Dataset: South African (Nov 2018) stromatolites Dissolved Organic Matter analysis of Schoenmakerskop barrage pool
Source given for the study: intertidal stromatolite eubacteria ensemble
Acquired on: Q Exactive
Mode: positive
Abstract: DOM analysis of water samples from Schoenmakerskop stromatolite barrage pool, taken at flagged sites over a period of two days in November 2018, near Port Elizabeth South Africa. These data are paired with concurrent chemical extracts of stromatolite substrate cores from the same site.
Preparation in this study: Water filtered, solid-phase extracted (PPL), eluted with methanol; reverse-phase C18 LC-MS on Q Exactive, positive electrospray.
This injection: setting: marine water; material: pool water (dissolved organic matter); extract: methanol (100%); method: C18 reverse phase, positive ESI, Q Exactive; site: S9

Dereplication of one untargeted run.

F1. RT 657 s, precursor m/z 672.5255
minor (below 5%): 81.070 [C6H9+],89.060 [C4H9O2+],93.070 [C7H9+],97.065 [C6H9O+],97.101 [C7H13+],115.075 [C6H11O2+],119.085,145.101 [C11H13+],233.174 [C12H25O4+]. moderate (5-20%): 95.085 [C7H11+],101.096 [C6H13O+],107.086 [C8H11+],133.101 [C10H13+],175.133 [C9H19O3+],231.195 [C13H27O3+]. major (above 20% of base peak): 115.112 [C7H15O+],117.091 [C6H13O2+],173.154 [C10H21O2+].
Ion C34H74NO11+, likely [M+NH4]+ of C34H70O11; structure open. Likely class: Organooxygen compounds. (p = 0.92).
Ranked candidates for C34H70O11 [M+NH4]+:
- CCCCOC(C)COC(C)COC(C)COC(C)COC(C)COC(C)COC(C)COC(C)COC(C)COC(C)CO (0.15)
- CCCCOCC(C)OCC(C)OCC(C)OCC(C)OCC(C)OCC(C)OCC(C)OCC(C)OCC(C)OCC(C)O (in silico) (0.12)
- other (0.73)

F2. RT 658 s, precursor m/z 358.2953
minor (below 5%): 107.086 [C8H11+],109.101 [C8H13+],111.117 [C8H15+],123.117 [C9H15+],135.117 [C10H15+],280.264 [C18H34NO+ (C2H6O3 lost)],358.294 [precursor]. moderate (5-20%): 81.070 [C6H9+],83.086 [C6H11+],95.086 [C7H11+],97.101 [C7H13+],121.101 [C9H13+]. major (above 20% of base peak): 90.055 [C3H8NO2+],340.284 [C20H38NO3+ (H2O lost)].
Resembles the [M+H]+ spectrum of 2-(3-hydroxyheptadecanamido)acetic acid (CCCCCCCCCCCCCCC(O)CC(=O)NCC(=O)O, m/z 344.2795); the precursor differs by +CH2. 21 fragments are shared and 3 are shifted. Likely C20H39NO4, observed as [M+H]+. Most simply one more CH2 (methylated form or homolog), position undetermined. The link is tentative.

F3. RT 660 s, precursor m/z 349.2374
moderate (5-20%): 81.070 [C6H9+],93.070 [C7H9+],95.086 [C7H11+],107.086 [C8H11+],109.065 [C7H9O+],109.101 [C8H13+],119.086 [C9H11+],121.101 [C9H13+],133.101 [C10H13+],135.117 [C10H15+],163.075 [C10H11O2+],219.138 [C14H19O2+],289.216 [C19H29O2+ (C2H4O2 lost)],349.235 [precursor]. major (above 20% of base peak): 85.065 [C5H9O+],233.153 [C15H21O2+],261.185 [C17H25O2+ (C4H8O2 lost)],317.211 [C20H29O3+ (CH4O lost)].
Composition C21H33O4+; not identified further. (p = 1.00)

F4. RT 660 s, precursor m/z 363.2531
moderate (5-20%): 81.070 [C6H9+],93.070 [C7H9+],95.085 [C7H11+],97.065 [C6H9O+],107.086 [C8H11+],109.101 [C8H13+],133.101 [C10H13+],135.117 [C10H15+],165.127 [C11H17O+],177.055,203.143 [C14H19O+],217.143,289.217,317.248 [C21H33O2+ (CH2O2 lost)],363.251 [precursor]. major (above 20% of base peak): 191.107 [C12H15O2+],247.169 [C16H23O2+],345.242 [C22H33O3+ (H2O lost)].
Level 3: related to the [M+H]+ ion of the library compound, CC1=C(CCC(C)CC(=O)O)C2(C)CCCC(C)(C)C2C(=O)C1, with +C2H2O (+42.0106 Da). 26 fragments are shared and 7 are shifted. Ion C22H35O4+, neutral C22H34O4. Treat the relationship as a lead only.

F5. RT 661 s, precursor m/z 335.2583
minor (below 5%): 79.054 [C6H7+],93.070 [C7H9+],109.101 [C8H13+],119.086 [C9H11+],133.101 [C10H13+],135.081 [C9H11O+],149.096 [C10H13O+],177.127 [C12H17O+],179.143 [C12H19O+],233.153. moderate (5-20%): 81.070 [C6H9+],95.085 [C7H11+],107.085 [C8H11+],191.143 [C13H19O+],275.237 [C19H31O+ (C2H4O2 lost)],285.221 [C20H29O+ (CH6O2 lost)]. major (above 20% of base peak): 303.232 [C20H31O2+ (CH4O lost)],335.259 [precursor].
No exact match. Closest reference: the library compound, CC1=C(CCC(C)CC(=O)O)C2(C)CCCC(C)(C)C2C(=O)C1 ([M+H]+ 321.2424), shifted by +14.0157 (+CH2). (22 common, 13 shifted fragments) Formula C21H34O3, [M+H]+. Treat the relationship as a lead only.

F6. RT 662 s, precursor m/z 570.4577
minor (below 5%): 81.070 [C6H9+],93.070 [C7H9+],95.049 [C6H7O+],105.070 [C8H9+],109.065 [C7H9O+],109.101 [C8H13+],117.091 [C6H13O2+],119.085 [C9H11+],125.096 [C8H13O+]. moderate (5-20%): 85.101 [C6H13+],87.080 [C5H11O+],95.086 [C7H11+],107.085 [C8H11+],283.174 [C12H27O7+]. major (above 20% of base peak): 89.060 [C4H9O2+],133.086 [C6H13O3+],177.112 [C8H17O4+],371.228 [C16H35O9+].
Ion C29H64NO9+, likely [M+NH4]+ of C29H60O9; structure open. Likely class: Organooxygen compounds. (p = 0.93).
Ranked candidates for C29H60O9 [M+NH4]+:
- CCCCCCCCCCCCCOCCOCCOCCOCCOCCOCCOCCOCCO (0.30)
- CC(C)CCCCCCCCCCOCCOCCOCCOCCOCCOCCOCCOCCO (0.07)
- other (0.63)

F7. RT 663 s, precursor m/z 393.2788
moderate (5-20%): 81.070 [C6H9+],107.086 [C8H11+],109.101 [C8H13+],111.117 [C8H15+],173.096 [C12H13O+],183.116 [C14H15+],221.133 [C17H17+],225.127 [C16H17O+],227.143 [C16H19O+],239.106 [C16H15O2+],263.143 [C19H19O+],281.153 [C19H21O2+],375.267. major (above 20% of base peak): 95.086 [C7H11+],199.111 [C14H15O+],237.127 [C17H17O+],265.158 [C19H21O+],393.279 [precursor].
Composition C27H37O2+; not identified further. (p = 0.97)

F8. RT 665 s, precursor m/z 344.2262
minor (below 5%): 81.070,221.138,283.175. moderate (5-20%): 87.044 [C4H7O2+],97.101 [C7H13+],133.032,174.058,177.112 [C8H17O4+],312.198. major (above 20% of base peak): 83.086 [C6H11+],89.060 [C4H9O2+],133.086 [C6H13O3+],327.201 [C14H31O8+ (NH3 lost)],344.226 [precursor].
[M+NH4]+ of C14H30O8: heptaethylene glycol, OCCOCCOCCOCCOCCOCCOCCO, or an isomer much like it. Likely class: Organooxygen compounds. (p = 0.95).
Ranked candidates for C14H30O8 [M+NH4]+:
- heptaethylene glycol, OCCOCCOCCOCCOCCOCCOCCO (0.46)
- other (0.54)

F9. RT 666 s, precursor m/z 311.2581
moderate (5-20%): 79.054 [C6H7+],83.086 [C6H11+],93.070 [C7H9+],97.101 [C7H13+],107.085 [C8H11+],135.117 [C10H15+],137.133 [C10H17+],149.132 [C11H17+],163.112 [C11H15O+],251.237 [C17H31O+ (C2H4O2 lost)],261.221 [C18H29O+ (CH6O2 lost)]. major (above 20% of base peak): 81.070 [C6H9+],95.085 [C7H11+],109.101 [C8H13+],121.101 [C9H13+],123.117 [C9H15+],125.096 [C8H13O+],279.232 [C18H31O2+ (CH4O lost)].
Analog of FA 18:2;O; mass difference +14.0157, +CH2. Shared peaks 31, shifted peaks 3. That gives C19H34O3 ([M+H]+). Most simply one more CH2 (methylated form or homolog), position undetermined. The formula is firmer than the structure.

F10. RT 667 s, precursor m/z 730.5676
minor (below 5%): 97.101 [C7H13+],115.076,233.174,447.347. moderate (5-20%): 101.096 [C6H13O+],175.133 [C9H19O3+],231.195 [C13H27O3+]. major (above 20% of base peak): 115.112 [C7H15O+],117.091 [C6H13O2+],173.154 [C10H21O2+].
Ion C37H80NO12+, likely [M+NH4]+ of C37H76O12; structure open. Likely class: Organooxygen compounds. (p = 0.91).
Ranked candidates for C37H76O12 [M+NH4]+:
- CCCCOCC(C)OCC(C)OCC(C)OCC(C)OCC(C)OCC(C)OCC(C)OCC(C)OCC(C)OCC(C)OCC(C)O (0.38)
- CCCCOC(C)COC(C)COC(C)COC(C)COC(C)COC(C)COC(C)COC(C)COC(C)COC(C)COC(C)CO (0.13)
- CCCCOCCCOCCCOCCCOCCCOCCCOCCCOCCCOCCCOCCCOCCCOCCCO (0.03)
- other (0.46)

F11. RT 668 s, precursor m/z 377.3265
minor (below 5%): 97.101. moderate (5-20%): 85.101 [C6H13+],107.070 [C4H11O3+],151.097 [C6H15O4+],177.112,377.328 [precursor]. major (above 20% of base peak): 89.060,133.086,195.123 [C8H19O5+].
Composition C21H45O5+; not identified further. Likely class: Organooxygen compounds. (p = 1.00)

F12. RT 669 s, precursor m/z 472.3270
minor (below 5%): 87.044 [C4H7O2+],93.070 [C7H9+],103.039 [C4H7O3+],107.085 [C8H11+],133.101 [C10H13+],149.132 [C11H17+],308.259 [C19H34NO2+]. moderate (5-20%): 81.070 [C6H9+],83.086 [C6H11+],95.086 [C7H11+],97.101 [C7H13+],109.101 [C8H13+],121.101 [C9H13+],135.117 [C10H15+],280.263 [C18H34NO+]. major (above 20% of base peak): 90.055 [C3H8NO2+],115.039 [C5H7O3+],340.284 [C20H38NO3+].
Composition C25H46NO7+; not identified further. Likely class: Carboxylic acids and derivatives. (p = 1.00)

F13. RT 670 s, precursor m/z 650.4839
minor (below 5%): 83.086,93.070,95.049 [C6H7O+],105.070 [C8H9+],133.101,177.112,209.117. moderate (5-20%): 81.070 [C6H9+],87.044 [C4H7O2+],89.060,95.086 [C7H11+],109.101 [C8H13+],123.117 [C9H15+],133.086,237.112 [C13H17O4+],293.174 [C17H25O4+]. major (above 20% of base peak): 307.263 [C20H35O2+].
Ion C34H68NO10+, likely [M+NH4]+ of C34H64O10; structure open. Likely class: Fatty Acyls. (p = 0.91).
Ranked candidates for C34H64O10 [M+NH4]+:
- CCCCCC=CCC=CCCCCCCCC(=O)OCCOCCOCCOCCOCCOCCOCCOCCO (in silico) (0.19)
- other (0.81)

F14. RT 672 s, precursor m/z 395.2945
minor (below 5%): 83.086 [C6H11+],171.080 [C12H11O+]. moderate (5-20%): 173.096 [C12H13O+],183.117 [C14H15+],209.132 [C16H17+],213.127 [C15H17O+],223.112 [C16H15O+],223.148 [C17H19+],227.143 [C16H19O+],251.143 [C18H19O+],264.151,335.273 [C25H35+ (C2H4O2 lost)],349.289 [C26H37+ (CH2O2 lost)]. major (above 20% of base peak): 199.112 [C14H15O+],237.127 [C17H17O+],265.159 [C19H21O+],377.284 [C27H37O+ (H2O lost)],395.295 [precursor].
Composition C27H39O2+; not identified further. Likely class: Steroids and steroid derivatives. (p = 1.00).
Ranked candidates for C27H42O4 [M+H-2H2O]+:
- 3beta,5alpha,9alpha-trihydroxycholesta-7,14-dien-6-one, CC(C)CCCC(C)C1CC=C2C3=CC(=O)C4(O)CC(O)CCC4(C)C3(O)CCC21C (0.12)
- CC(C)CCCC(C)C1CCC2(O)C3=CC(=O)C4(O)CC(O)CCC4(C)C3=CCC12C (in silico) (0.05)
- other (0.83)

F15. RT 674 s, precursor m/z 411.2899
minor (below 5%): 121.101 [C9H13+],123.117 [C9H15+],239.144 [C17H19O+]. moderate (5-20%): 81.070 [C6H9+],83.086 [C6H11+],95.086 [C7H11+],107.085 [C8H11+],109.101 [C8H13+],119.085 [C9H11+],133.101 [C10H13+],225.127 [C16H17O+],253.122 [C17H17O2+],267.137,281.153 [C19H21O2+],351.268 [C25H35O+ (C2H4O2 lost)]. major (above 20% of base peak): 227.143 [C16H19O+],393.278 [C27H37O2+ (H2O lost)],411.289 [precursor].
Composition C27H39O3+; not identified further. (p = 0.99)

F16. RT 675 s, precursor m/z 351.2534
minor (below 5%): 153.091 [C9H13O2+],171.102 [C9H15O3+]. moderate (5-20%): 81.070 [C6H9+],93.070 [C7H9+],97.101 [C7H13+],98.984,107.085 [C8H11+],109.101 [C8H13+],125.096 [C8H13O+],135.080 [C9H11O+],135.117 [C10H15+],165.091 [C10H13O2+],203.127 [C10H19O4+],231.159 [C12H23O4+],351.257. major (above 20% of base peak): 193.122 [C12H17O2+],263.200 [C17H27O2+ (C4H8O2 lost)],319.227 [C20H31O3+ (CH4O lost)].
Ion C21H35O4+, likely [M+H]+ of C21H34O4; structure open. (p = 0.88)

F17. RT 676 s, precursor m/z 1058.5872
major (above 20% of base peak): 144.102 [C7H14NO2+],158.117 [C8H16NO2+],168.102 [C9H14NO2+],172.097 [C8H14NO3+],186.113 [C9H16NO3+],240.123 [C12H18NO4+],258.134 [C12H20NO5+],272.150,286.165 [C14H24NO5+],301.176 [C14H25N2O5+],311.195,315.192,329.207,357.202,429.220,443.238,472.265,1013.563 [C48H81N6O17+ (CH3NO lost)].
Ion C49H84N7O18+, likely [M+NH4]+ of C49H80N6O18; structure open. Likely class: Peptidomimetics. (p = 0.97)

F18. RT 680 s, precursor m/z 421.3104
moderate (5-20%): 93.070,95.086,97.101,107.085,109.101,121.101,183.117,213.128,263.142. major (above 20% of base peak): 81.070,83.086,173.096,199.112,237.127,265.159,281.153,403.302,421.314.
No annotation.

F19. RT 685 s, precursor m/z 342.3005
minor (below 5%): 83.086 [C6H11+],85.101,301.256,324.234. moderate (5-20%): 81.070 [C6H9+],89.060,90.055 [C3H8NO2+],95.085 [C7H11+],103.039 [C4H7O3+],109.101 [C8H13+],118.086 [C5H12NO2+],131.070 [C6H11O3+],325.311. major (above 20% of base peak): 87.044 [C4H7O2+],104.071 [C4H10NO2+],342.302 [precursor].
Ion C20H40NO3+, likely [M+H]+ of C20H39NO3; structure open. (p = 0.96)

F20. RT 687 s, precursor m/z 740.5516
minor (below 5%): 95.085. moderate (5-20%): 89.060 [C4H9O2+],133.086 [C6H13O3+]. major (above 20% of base peak): 309.279 [C20H37O2+].
Ion C38H78NO12+, likely [M+NH4]+ of C38H74O12; structure open. Likely class: Fatty Acyls. (p = 0.99).
Ranked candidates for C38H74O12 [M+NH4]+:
- CCCCCCCCC=CCCCCCCCC(=O)OCCOCCOCCOCCOCCOCCOCCOCCOCCOCCO (in silico) (0.22)
- other (0.78)

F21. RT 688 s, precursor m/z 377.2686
minor (below 5%): 153.127 [C10H17O+],293.211. moderate (5-20%): 85.065 [C5H9O+],135.117 [C10H15+],191.106 [C12H15O2+],231.159 [C12H23O4+],345.242 [C22H33O3+ (CH4O lost)],377.269 [precursor]. major (above 20% of base peak): 261.185 [C17H25O2+].
Composition C23H37O4+; not identified further. (p = 0.99)

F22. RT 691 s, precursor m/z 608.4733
minor (below 5%): 83.085,97.101,109.101,177.112. moderate (5-20%): 81.070 [C6H9+],89.060,95.086 [C7H11+],133.086. major (above 20% of base peak): 309.279 [C20H37O2+].
Ion C32H66NO9+, likely [M+NH4]+ of C32H62O9; structure open. Likely class: Fatty Acyls. (p = 0.95).
Ranked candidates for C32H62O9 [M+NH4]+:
- CCCCCCCCC=CCCCCCCCC(=O)OCCOCCOCCOCCOCCOCCOCCO (in silico) (0.21)
- other (0.79)

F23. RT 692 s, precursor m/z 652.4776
moderate (5-20%): 95.085 [C7H11+],109.101 [C8H13+],111.080 [C7H11O+],119.085 [C9H11+],121.101 [C9H13+],123.080 [C8H11O+],133.086,135.117 [C10H15+],139.075 [C8H11O2+],142.087 [C7H12NO2+],147.117 [C11H15+],258.186 [C17H24NO+],598.446 [C37H60NO5+ (3 H2O lost)],616.457 [C37H62NO6+ (2 H2O lost)],634.467 [C37H64NO7+ (H2O lost)]. major (above 20% of base peak): 89.060,156.102 [C8H14NO2+],309.279 [C20H37O2+].
Composition C37H66NO8+; not identified further. (p = 0.97)

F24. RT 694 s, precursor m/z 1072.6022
moderate (5-20%): 154.086 [C8H12NO2+],168.102 [C9H14NO2+],258.134,486.281,1027.582 [C49H83N6O17+ (CH3NO lost)]. major (above 20% of base peak): 144.102 [C7H14NO2+],158.118 [C8H16NO2+],172.097 [C8H14NO3+],186.112 [C9H16NO3+],272.149 [C13H22NO5+],286.165 [C14H24NO5+],311.196 [C16H27N2O4+],315.191 [C15H27N2O5+],329.207 [C16H29N2O5+],343.186,357.202 [C17H29N2O6+],457.254,500.296.
Ion C50H86N7O18+, likely [M+NH4]+ of C50H82N6O18; structure open. Likely class: Peptidomimetics. (p = 0.91)

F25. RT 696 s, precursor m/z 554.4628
minor (below 5%): 87.044,107.070,111.117 [C8H15+],117.091 [C6H13O2+],343.320,489.056. moderate (5-20%): 83.086 [C6H11+],85.101 [C6H13+],91.058,97.101 [C7H13+],177.112,299.295 [C19H39O2+],327.202 [C14H31O8+],371.065,418.994,537.436 [C29H61O8+ (NH3 lost)]. major (above 20% of base peak): 89.060,133.086.
Ion C29H64NO8+, likely [M+NH4]+ of C29H60O8; structure open. Likely class: Organooxygen compounds. (p = 0.97).
Ranked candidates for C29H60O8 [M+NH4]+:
- CCCCCCCCCCCCCCCOCCOCCOCCOCCOCCOCCOCCO (0.48)
- other (0.52)

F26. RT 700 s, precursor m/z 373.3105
moderate (5-20%): 99.080 [C6H11O+],105.070 [C8H9+],109.065 [C7H9O+],119.086 [C9H11+],123.080 [C8H11O+],125.096 [C8H13O+],133.101 [C10H13+],135.117 [C10H15+],159.117 [C12H15+],161.132 [C12H17+]. major (above 20% of base peak): 81.070 [C6H9+],95.085 [C7H11+],107.085 [C8H11+],109.101 [C8H13+],121.101 [C9H13+],145.101 [C11H13+],355.300 [C25H39O+ (H2O lost)],373.310 [precursor].
Composition C25H41O2+; not identified further. (p = 1.00)

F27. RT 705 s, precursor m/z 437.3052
minor (below 5%): 107.086 [C8H11+],121.101 [C9H13+],175.075 [C11H11O2+],325.215,347.238 [C25H31O+ (C4H10O2 lost)]. moderate (5-20%): 81.070 [C6H9+],95.086 [C7H11+],109.101 [C8H13+],173.096 [C12H13O+],219.175 [C15H23O+],259.169 [C17H23O2+],349.217 [C24H29O2+ (C5H12O lost)],362.224. major (above 20% of base peak): 235.112 [C17H15O+],291.174 [C21H23O+],381.242 [C25H33O3+ (C4H8 lost)],405.279 [C28H37O2+ (CH4O lost)],437.301 [precursor].
Composition C29H41O3+; not identified further. (p = 0.99)

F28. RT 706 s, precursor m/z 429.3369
moderate (5-20%): 83.086 [C6H11+],105.070 [C8H9+],107.049 [C7H7O+],119.085 [C9H11+],121.101 [C9H13+],131.085 [C10H11+],133.101 [C10H13+],237.149 [C14H21O3+]. major (above 20% of base peak): 81.070 [C6H9+],95.085 [C7H11+],107.085 [C8H11+],109.101 [C8H13+],161.096 [C11H13O+],173.096 [C12H13O+],245.227 [C18H29+],379.299 [C27H39O+ (CH6O2 lost)],397.310 [C27H41O2+ (CH4O lost)],429.337 [precursor].
Composition C28H45O3+; not identified further. (p = 1.00)

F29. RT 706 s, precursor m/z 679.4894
moderate (5-20%): 95.085 [C7H11+],97.101 [C7H13+],137.096 [C9H13O+],147.113 [C6H15N2O2+],153.091 [C9H13O2+],167.143 [C11H19O+],175.148 [C13H19+],195.138 [C12H19O2+],231.174 [C16H23O+],661.481. major (above 20% of base peak): 84.081 [C5H10N+],109.101 [C8H13+],137.132 [C10H17+],249.185 [C16H25O2+],267.195 [C16H27O3+],395.291 [C22H39N2O4+],413.301 [C22H41N2O5+],679.490 [precursor].
Best ion formula, uncertain: C38H67N2O8+. (p = 0.60)
